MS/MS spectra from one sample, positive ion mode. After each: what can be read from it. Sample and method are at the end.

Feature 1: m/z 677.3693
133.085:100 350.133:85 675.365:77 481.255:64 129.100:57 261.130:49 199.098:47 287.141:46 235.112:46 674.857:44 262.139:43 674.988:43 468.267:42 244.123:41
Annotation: C39H46FN8O2+ fits the precursor and fragments; [M+H]+ of C39H45FN8O2. Structure not assigned. Eluted at 295 s.
Peak formulas, by exact mass: 262.139: C11H16N7O+

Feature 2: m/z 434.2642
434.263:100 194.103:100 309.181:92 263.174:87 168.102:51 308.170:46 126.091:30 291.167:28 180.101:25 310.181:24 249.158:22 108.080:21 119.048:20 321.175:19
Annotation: The ion is C23H36N3O5+. Eluted at 305 s.
Peak formulas, by exact mass: 434.263: precursor | 309.181: C16H25N2O4+ | 194.103: C7H16NO5+ | 180.101: C10H14NO2+ | 168.102: C9H14NO2+ | 126.091: C7H12NO+ | 108.080: C7H10N+

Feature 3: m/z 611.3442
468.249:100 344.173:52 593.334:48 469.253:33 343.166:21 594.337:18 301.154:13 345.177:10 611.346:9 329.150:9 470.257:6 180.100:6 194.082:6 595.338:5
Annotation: C33H47N4O7+; most likely C33H46N4O7 as [M+H]+. No structure assigned. Likely class: Tetrapyrroles and derivatives. Eluted at 307 s.
Possible structures for C33H46N4O7 [M+H]+ (probability): 0.06 CCC1C(C=C2NC(Cc3[nH]c(CC4NC(=O)C(C(C)O)=C4C)c(C)c3CCC(=O)O)=C(CCC(=O)O)C2C)NC(=O)C1C | 0.06 CC=C1C(O)NC(Cc2[nH]c(C=c3[nH]c(=C(O)C4NC(=O)C(C)C4CC)c(C)c3CCC(=O)O)c(CCC(=O)O)c2C)C1C | 0.88 none of these
Peak formulas, by exact mass: 611.346: precursor | 593.334: C33H45N4O6+ (H2O lost) | 468.249: C26H34N3O5+ | 344.173: C16H26NO7+ | 194.082: C10H12NO3+

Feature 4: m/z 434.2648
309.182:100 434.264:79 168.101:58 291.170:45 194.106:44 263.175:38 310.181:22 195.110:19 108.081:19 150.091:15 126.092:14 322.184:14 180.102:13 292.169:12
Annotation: The ion is C23H36N3O5+. Eluted at 309 s.
Peak formulas, by exact mass: 434.264: precursor | 322.184: C21H24NO2+ | 310.181: C20H24NO2+ | 309.182: C16H25N2O4+ | 291.170: C16H23N2O3+ | 263.175: C15H23N2O2+ | 180.102: C10H14NO2+ | 168.101: C9H14NO2+ | 150.091: C9H12NO+ | 126.092: C7H12NO+ | 108.081: C7H10N+

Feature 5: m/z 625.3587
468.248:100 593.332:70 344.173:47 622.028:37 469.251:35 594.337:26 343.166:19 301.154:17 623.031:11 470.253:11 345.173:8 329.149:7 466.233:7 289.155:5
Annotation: C34H49N4O7+; most likely C34H48N4O7 as [M+H]+. No structure assigned. Eluted at 320 s.
Peak formulas, by exact mass: 593.332: C33H45N4O6+ (CH4O lost) | 468.248: C26H34N3O5+ | 466.233: C26H32N3O5+ | 344.173: C16H26NO7+

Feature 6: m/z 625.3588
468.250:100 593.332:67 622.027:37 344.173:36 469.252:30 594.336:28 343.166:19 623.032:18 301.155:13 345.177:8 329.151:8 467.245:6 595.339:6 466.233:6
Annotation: C34H49N4O7+; most likely C34H48N4O7 as [M+H]+. No structure assigned. Likely class: Tetrapyrroles and derivatives. Eluted at 322 s.
Peak formulas, by exact mass: 593.332: C33H45N4O6+ (CH4O lost) | 467.245: C28H35O6+ | 466.233: C26H32N3O5+

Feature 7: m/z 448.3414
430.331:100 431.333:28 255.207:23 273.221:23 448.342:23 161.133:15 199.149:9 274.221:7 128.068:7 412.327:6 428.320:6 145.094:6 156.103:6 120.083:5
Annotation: The ion is C27H46NO4+. Eluted at 355 s.
Peak formulas, by exact mass: 448.342: precursor | 430.331: C27H44NO3+ (H2O lost) | 412.327: C27H42NO2+ (2 H2O lost) | 273.221: C19H29O+ | 199.149: C15H19+ | 161.133: C12H17+ | 156.103: C8H14NO2+ | 120.083: C8H10N+

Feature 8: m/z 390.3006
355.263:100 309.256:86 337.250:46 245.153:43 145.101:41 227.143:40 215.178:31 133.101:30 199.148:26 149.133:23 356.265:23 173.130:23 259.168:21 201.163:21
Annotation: C24H40NO3+; most likely C24H39NO3 as [M+H]+. No structure assigned. Eluted at 358 s.
Peak formulas, by exact mass: 355.263: C24H35O2+ (H2O + NH3 lost) | 337.250: C24H33O+ (2 H2O + NH3 lost) | 309.256: C23H33+ (CH7NO3 lost) | 259.168: C17H23O2+ | 245.153: C16H21O2+ | 215.178: C16H23+ | 201.163: C15H21+ | 199.148: C15H19+ | 149.133: C11H17+ | 145.101: C11H13+ | 133.101: C10H13+

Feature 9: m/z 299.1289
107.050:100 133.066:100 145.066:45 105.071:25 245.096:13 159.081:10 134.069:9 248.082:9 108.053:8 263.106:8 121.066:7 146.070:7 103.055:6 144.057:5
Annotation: Formula C18H18O4, ion [M+H]+. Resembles Enterolactone (Oc1cccc(CC2C(=O)OCC2Cc2cccc(O)c2)c1) but not peak for peak; possibly an isomer. Compound class: Lignans, neolignans and related compounds / Furanoid lignans. Eluted at 360 s.
Peak formulas, by exact mass: 245.096: C18H13O+ (3 H2O lost) | 159.081: C11H11O+ | 145.066: C10H9O+ | 133.066: C9H9O+ | 121.066: C8H9O+ | 107.050: C7H7O+ | 105.071: C8H9+ | 103.055: C8H7+

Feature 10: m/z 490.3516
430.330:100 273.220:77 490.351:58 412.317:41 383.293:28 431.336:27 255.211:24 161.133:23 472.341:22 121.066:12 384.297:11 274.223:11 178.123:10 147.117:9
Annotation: C29H48NO5+; most likely C29H47NO5 as [M+H]+. No structure assigned. Likely class: Steroids and steroid derivatives. Eluted at 368 s.
Possible structures for C29H47NO5 [M+H]+ (probability): 0.15 CC(=O)OC1CC(CO)CNC12OC1CC3C4CCC5CC(O)CCC5(C)C4CCC3(C)C1C2C (in silico) | 0.03 CC(=O)OC1CCC2(C)C(CCC3C2CCC2(C)C3CC3OC4(NCC(CO)CC4O)C(C)C32)C1 (in silico) | 0.82 none of these
Peak formulas, by exact mass: 490.351: precursor | 472.341: C29H46NO4+ (H2O lost) | 430.330: C27H44NO3+ (C2H4O2 lost) | 383.293: C26H39O2+ | 273.220: C19H29O+ | 255.211: C19H27+ | 178.123: C11H16NO+ | 161.133: C12H17+ | 147.117: C11H15+ | 121.066: C8H9O+

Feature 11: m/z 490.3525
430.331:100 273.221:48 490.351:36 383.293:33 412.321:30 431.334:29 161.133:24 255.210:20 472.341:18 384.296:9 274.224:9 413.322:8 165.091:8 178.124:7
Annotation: C29H48NO5+; most likely C29H47NO5 as [M+H]+. No structure assigned. Eluted at 371 s.
Possible structures for C29H47NO5 [M+H]+ (probability): 0.15 CC(=O)OC1CC(CO)CNC12OC1CC3C4CCC5CC(O)CCC5(C)C4CCC3(C)C1C2C (in silico) | 0.03 CC(=O)OC1CCC2(C)C(CCC3C2CCC2(C)C3CC3OC4(NCC(CO)CC4O)C(C)C32)C1 (in silico) | 0.82 none of these
Peak formulas, by exact mass: 490.351: precursor | 472.341: C29H46NO4+ (H2O lost) | 430.331: C27H44NO3+ (C2H4O2 lost) | 412.321: C27H42NO2+ (C2H6O3 lost) | 383.293: C26H39O2+ | 273.221: C19H29O+ | 255.210: C19H27+ | 178.124: C11H16NO+ | 165.091: C10H13O2+ | 161.133: C12H17+

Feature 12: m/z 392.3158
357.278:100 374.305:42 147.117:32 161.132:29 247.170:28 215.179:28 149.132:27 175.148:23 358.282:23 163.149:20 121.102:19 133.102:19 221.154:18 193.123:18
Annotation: The ion is C24H42NO3+. Likely class: Steroids and steroid derivatives. Eluted at 387 s.
Peak formulas, by exact mass: 374.305: C24H40NO2+ (H2O lost) | 357.278: C24H37O2+ (H2O + NH3 lost) | 247.170: C16H23O2+ | 221.154: C14H21O2+ | 215.179: C16H23+ | 193.123: C12H17O2+ | 175.148: C13H19+ | 163.149: C12H19+ | 161.132: C12H17+ | 149.132: C11H17+ | 147.117: C11H15+ | 133.102: C10H13+ | 121.102: C9H13+

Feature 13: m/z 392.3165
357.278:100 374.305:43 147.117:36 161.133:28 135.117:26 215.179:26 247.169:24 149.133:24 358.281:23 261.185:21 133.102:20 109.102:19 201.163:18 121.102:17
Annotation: The ion is C24H42NO3+. Likely class: Steroids and steroid derivatives. Eluted at 389 s.
Peak formulas, by exact mass: 374.305: C24H40NO2+ (H2O lost) | 357.278: C24H37O2+ (H2O + NH3 lost) | 261.185: C17H25O2+ | 247.169: C16H23O2+ | 215.179: C16H23+ | 201.163: C15H21+ | 161.133: C12H17+ | 149.133: C11H17+ | 147.117: C11H15+ | 135.117: C10H15+ | 133.102: C10H13+ | 121.102: C9H13+ | 109.102: C8H13+

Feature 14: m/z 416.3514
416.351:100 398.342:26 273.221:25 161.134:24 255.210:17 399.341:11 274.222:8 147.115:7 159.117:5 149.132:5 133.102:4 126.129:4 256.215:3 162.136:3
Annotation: C27H45NO2, [M+H]+: Tomatidine or an isomer (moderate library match). CC1CCC2(NC1)OC1CC3C4CCC5CC(O)CCC5(C)C4CCC3(C)C1C2C. (Steroids and steroid derivatives). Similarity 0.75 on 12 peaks. Eluted at 405 s.
Peak formulas, by exact mass: 416.351: precursor | 398.342: C27H44NO+ (H2O lost) | 273.221: C19H29O+ | 255.210: C19H27+ | 161.134: C12H17+ | 159.117: C12H15+ | 126.129: C8H16N+

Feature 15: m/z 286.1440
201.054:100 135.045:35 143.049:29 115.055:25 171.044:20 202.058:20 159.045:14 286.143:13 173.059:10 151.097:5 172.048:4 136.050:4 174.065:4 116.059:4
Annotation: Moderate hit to Piperine, O=C(C=CC=Cc1ccc2c(c1)OCO2)N1CCCCC1; C17H19NO3 as [M+H]+. The formula is firmer than the structure. Compound class: Alkaloids and derivatives. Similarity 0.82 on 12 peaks. Eluted at 456 s.
Peak formulas, by exact mass: 286.143: precursor | 201.054: C12H9O3+ (C5H11N lost) | 173.059: C11H9O2+ | 171.044: C11H7O2+ | 159.045: C10H7O2+ | 143.049: C10H7O+ | 135.045: C8H7O2+ | 115.055: C9H7+

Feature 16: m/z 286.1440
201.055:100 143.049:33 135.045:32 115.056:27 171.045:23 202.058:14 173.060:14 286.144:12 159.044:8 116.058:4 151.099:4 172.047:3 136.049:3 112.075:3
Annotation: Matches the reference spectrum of Piperine. Formula C17H19NO3, ion [M+H]+, structure O=C(C=CC=Cc1ccc2c(c1)OCO2)N1CCCCC1. Class: Alkaloids and derivatives. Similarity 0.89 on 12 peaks. Eluted at 458 s.
Peak formulas, by exact mass: 286.144: precursor | 201.055: C12H9O3+ (*C(=O)C=CC=Cc1ccc2c(c1)OCO2) | 173.060: C11H9O2+ (*C=CC=Cc1ccc2c(c1)OCO2) | 171.045: C11H7O2+ | 159.044: C10H7O2+ | 143.049: C10H7O+ | 135.045: C8H7O2+ | 115.056: C9H7+ | 112.075: C6H10NO+ (*C(=O)N1CCCCC1)

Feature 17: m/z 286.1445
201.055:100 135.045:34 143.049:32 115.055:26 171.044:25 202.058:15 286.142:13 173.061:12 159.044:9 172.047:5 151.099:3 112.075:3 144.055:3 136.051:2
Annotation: C17H19NO3, seen as [M+H]+. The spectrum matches Piperine, O=C(C=CC=Cc1ccc2c(c1)OCO2)N1CCCCC1 (MSI level 2). Class: Alkaloids and derivatives. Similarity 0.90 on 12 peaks. Eluted at 459 s.
Peak formulas, by exact mass: 286.142: precursor | 201.055: C12H9O3+ (*C(=O)C=CC=Cc1ccc2c(c1)OCO2) | 173.061: C11H9O2+ (*C=CC=Cc1ccc2c(c1)OCO2) | 171.044: C11H7O2+ | 159.044: C10H7O2+ | 143.049: C10H7O+ | 135.045: C8H7O2+ | 115.055: C9H7+ | 112.075: C6H10NO+ (*C(=O)N1CCCCC1)

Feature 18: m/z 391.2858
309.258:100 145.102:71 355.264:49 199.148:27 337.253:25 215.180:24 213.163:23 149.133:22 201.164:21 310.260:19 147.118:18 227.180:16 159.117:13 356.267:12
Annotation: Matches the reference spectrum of 12-Ketolithocholic acid. Formula C24H38O4, ion [M+H]+, structure CC(CCC(=O)O)C1CCC2C3CCC4CC(O)CCC4(C)C3CC(=O)C12C. Eluted at 472 s.
Peak formulas, by exact mass: 355.264: C24H35O2+ (2 H2O lost) | 337.253: C24H33O+ (3 H2O lost) | 309.258: C23H33+ (CH6O4 lost) | 227.180: C17H23+ | 215.180: C16H23+ | 213.163: C16H21+ | 201.164: C15H21+ | 199.148: C15H19+ | 159.117: C12H15+ | 149.133: C11H17+ | 147.118: C11H15+ | 145.102: C11H13+

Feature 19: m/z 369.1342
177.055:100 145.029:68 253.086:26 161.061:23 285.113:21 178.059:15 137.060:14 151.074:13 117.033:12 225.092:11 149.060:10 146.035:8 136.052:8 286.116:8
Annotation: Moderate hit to curcumin, COc1cc(C=CC(=O)CC(=O)C=Cc2ccc(O)c(OC)c2)ccc1O; C21H20O6 as [M+H]+. The formula is firmer than the structure. The spectrum does not separate it from COc1cc(C=CC(=O)C=C(O)C=Cc2ccc(O)c(OC)c2)ccc1O. Eluted at 476 s.
Peak formulas, by exact mass: 285.113: C17H17O4+ (C4H4O2 lost) | 253.086: C16H13O3+ | 225.092: C15H13O2+ | 177.055: C10H9O3+ | 161.061: C10H9O2+ | 151.074: C9H11O2+ | 149.060: C9H9O2+ | 145.029: C9H5O2+ | 137.060: C8H9O2+ | 117.033: C8H5O+

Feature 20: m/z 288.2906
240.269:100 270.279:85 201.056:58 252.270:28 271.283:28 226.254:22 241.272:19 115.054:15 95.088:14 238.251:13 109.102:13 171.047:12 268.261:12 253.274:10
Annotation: The ion is C17H38NO2+. Eluted at 478 s.
Peak formulas, by exact mass: 270.279: C17H36NO+ (H2O lost) | 252.270: C17H34N+ (2 H2O lost) | 240.269: C16H34N+ (CH4O2 lost) | 226.254: C15H32N+ (C2H6O2 lost) | 109.102: C8H13+ | 95.088: C7H11+

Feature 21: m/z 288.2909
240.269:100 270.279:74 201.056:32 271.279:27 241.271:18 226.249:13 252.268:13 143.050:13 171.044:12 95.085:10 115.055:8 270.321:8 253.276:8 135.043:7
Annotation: The ion is C17H38NO2+. Eluted at 480 s.
Peak formulas, by exact mass: 270.279: C17H36NO+ (H2O lost) | 252.268: C17H34N+ (2 H2O lost) | 240.269: C16H34N+ (CH4O2 lost) | 95.085: C7H11+

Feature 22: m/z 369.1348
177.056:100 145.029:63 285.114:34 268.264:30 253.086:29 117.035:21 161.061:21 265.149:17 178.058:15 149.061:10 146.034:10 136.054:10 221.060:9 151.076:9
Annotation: Tentative: curcumin (C21H20O6, [M+H]+), COc1cc(C=CC(=O)CC(=O)C=Cc2ccc(O)c(OC)c2)ccc1O, or a close isomer. The spectrum does not separate it from COc1cc(C=CC(=O)C=C(O)C=Cc2ccc(O)c(OC)c2)ccc1O. (Diarylheptanoids). Eluted at 480 s.
Peak formulas, by exact mass: 285.114: C17H17O4+ (C4H4O2 lost) | 253.086: C16H13O3+ | 221.060: C15H9O2+ | 177.056: C10H9O3+ | 161.061: C10H9O2+ | 151.076: C9H11O2+ | 149.061: C9H9O2+ | 145.029: C9H5O2+ | 117.035: C8H5O+

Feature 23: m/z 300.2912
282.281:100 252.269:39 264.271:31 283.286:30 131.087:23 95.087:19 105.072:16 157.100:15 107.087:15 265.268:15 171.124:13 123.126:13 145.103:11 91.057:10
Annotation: The ion is C18H38NO2+. Eluted at 496 s.
Peak formulas, by exact mass: 282.281: C18H36NO+ (H2O lost) | 264.271: C18H34N+ (2 H2O lost) | 252.269: C17H34N+ (CH4O2 lost) | 107.087: C8H11+ | 95.087: C7H11+

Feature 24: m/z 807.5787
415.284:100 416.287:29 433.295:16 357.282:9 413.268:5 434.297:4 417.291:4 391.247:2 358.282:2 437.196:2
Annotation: The ion is C48H80NaO8+. Likely class: Steroids and steroid derivatives. Eluted at 504 s.
Peak formulas, by exact mass: 357.282: C24H37O2+

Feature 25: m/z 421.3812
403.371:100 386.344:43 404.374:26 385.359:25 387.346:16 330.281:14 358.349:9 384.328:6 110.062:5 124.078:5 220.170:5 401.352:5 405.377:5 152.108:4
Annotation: Tentative composition C26H49N2O2+. Eluted at 525 s.
Peak formulas, by exact mass: 403.371: C26H47N2O+ (H2O lost) | 386.344: C26H44NO+ (H2O + NH3 lost) | 385.359: C26H45N2+ (2 H2O lost) | 358.349: C25H44N+ (CH5NO2 lost) | 220.170: C14H22NO+ | 152.108: C9H14NO+ | 110.062: C6H8NO+

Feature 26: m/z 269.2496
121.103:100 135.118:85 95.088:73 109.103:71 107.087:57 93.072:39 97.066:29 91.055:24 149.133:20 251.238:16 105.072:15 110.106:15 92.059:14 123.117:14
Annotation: The ion is C17H33O2+. Eluted at 544 s.
Peak formulas, by exact mass: 251.238: C17H31O+ (H2O lost) | 135.118: C10H15+ | 123.117: C9H15+ | 121.103: C9H13+ | 109.103: C8H13+ | 107.087: C8H11+ | 97.066: C6H9O+ | 95.088: C7H11+ | 91.055: C7H7+

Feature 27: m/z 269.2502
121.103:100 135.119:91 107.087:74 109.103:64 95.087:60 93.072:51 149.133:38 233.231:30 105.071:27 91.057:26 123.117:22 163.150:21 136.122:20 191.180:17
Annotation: The ion is C17H33O2+. Eluted at 546 s.
Peak formulas, by exact mass: 191.180: C14H23+ (C3H10O2 lost) | 135.119: C10H15+ | 123.117: C9H15+ | 121.103: C9H13+ | 109.103: C8H13+ | 107.087: C8H11+ | 105.071: C8H9+ | 95.087: C7H11+ | 93.072: C7H9+

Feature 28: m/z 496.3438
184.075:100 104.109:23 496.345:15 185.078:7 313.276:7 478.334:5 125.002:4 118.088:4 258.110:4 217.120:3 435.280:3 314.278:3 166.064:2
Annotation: The ion is C24H51NO7P+. Eluted at 551 s.
Peak formulas, by exact mass: 496.345: precursor | 478.334: C24H49NO6P+ (H2O lost) | 313.276: C19H37O3+ | 125.002: C2H6O4P+ | 118.088: C5H12NO2+ | 104.109: C5H14NO+

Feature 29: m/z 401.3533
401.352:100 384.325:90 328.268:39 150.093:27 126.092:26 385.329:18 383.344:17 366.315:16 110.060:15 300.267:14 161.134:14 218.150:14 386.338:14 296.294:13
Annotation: Formula only (level 4): ion C26H45N2O+; adduct uncertain. Eluted at 560 s.
Peak formulas, by exact mass: 401.352: precursor | 384.325: C26H42NO+ (NH3 lost) | 383.344: C26H43N2+ (H2O lost) | 366.315: C26H40N+ (H2O + NH3 lost) | 328.268: C22H34NO+ (C4H11N lost) | 300.267: C21H34N+ | 296.294: C19H38NO+ | 161.134: C12H17+ | 150.093: C9H12NO+ | 126.092: C7H12NO+ | 110.060: C6H8NO+

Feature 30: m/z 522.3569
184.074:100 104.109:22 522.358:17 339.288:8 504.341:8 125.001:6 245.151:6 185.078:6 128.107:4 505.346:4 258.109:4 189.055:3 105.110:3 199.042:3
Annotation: Lipid: LPC 18:1 (C26H52NO7P, [M+H]+). Eluted at 566 s.
Peak formulas, by exact mass: 522.358: precursor | 504.341: C26H51NO6P+ (H2O lost) | 339.288: C21H39O3+ | 184.074: C5H15NO4P+ | 128.107: C7H14NO+ | 125.001: C2H6O4P+ | 104.109: C5H14NO+

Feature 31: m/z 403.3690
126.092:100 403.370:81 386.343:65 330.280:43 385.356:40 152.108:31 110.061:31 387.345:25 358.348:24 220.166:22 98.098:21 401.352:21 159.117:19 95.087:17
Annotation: Tentative composition C26H47N2O+. Eluted at 574 s.
Possible structures for C26H46N2O [M+H]+ (probability): 0.34 Cyclovirobuxine D, CNC(C)C1C(O)CC2(C)C3CCC4C(C)(C)C(NC)CCC45CC35CCC12C | 0.66 none of these
Peak formulas, by exact mass: 403.370: precursor | 386.343: C26H44NO+ (NH3 lost) | 385.356: C26H45N2+ (H2O lost) | 358.348: C25H44N+ (CH3NO lost) | 330.280: C22H36NO+ (C4H11N lost) | 159.117: C12H15+ | 152.108: C9H14NO+ | 126.092: C7H12NO+ | 110.061: C6H8NO+ | 98.098: C6H12N+ | 95.087: C7H11+

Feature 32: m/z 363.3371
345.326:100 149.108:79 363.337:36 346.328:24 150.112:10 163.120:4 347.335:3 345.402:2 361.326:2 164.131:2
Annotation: C23H43N2O+; most likely C23H42N2O as [M+H]+. No structure assigned. Eluted at 577 s.
Peak formulas, by exact mass: 363.337: precursor | 345.326: C23H41N2+ (H2O lost) | 149.108: C9H13N2+

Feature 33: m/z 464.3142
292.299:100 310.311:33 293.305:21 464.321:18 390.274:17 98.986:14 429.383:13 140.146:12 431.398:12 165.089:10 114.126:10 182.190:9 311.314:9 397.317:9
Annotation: The ion is C23H47NO6P+. Likely class: Glycerophospholipids. Eluted at 578 s.
Peak formulas, by exact mass: 390.274: C20H41NO4P+ (C3H6O2 lost) | 310.311: C20H40NO+ | 292.299: C20H38N+ | 182.190: C12H24N+ | 140.146: C9H18N+ | 114.126: C7H16N+ | 98.986: H4O4P+

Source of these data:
Species: Homo sapiens
Acquired on: maXis
Study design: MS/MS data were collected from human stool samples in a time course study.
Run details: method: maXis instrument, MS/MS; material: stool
Project: Human Stool Study from Human Stool
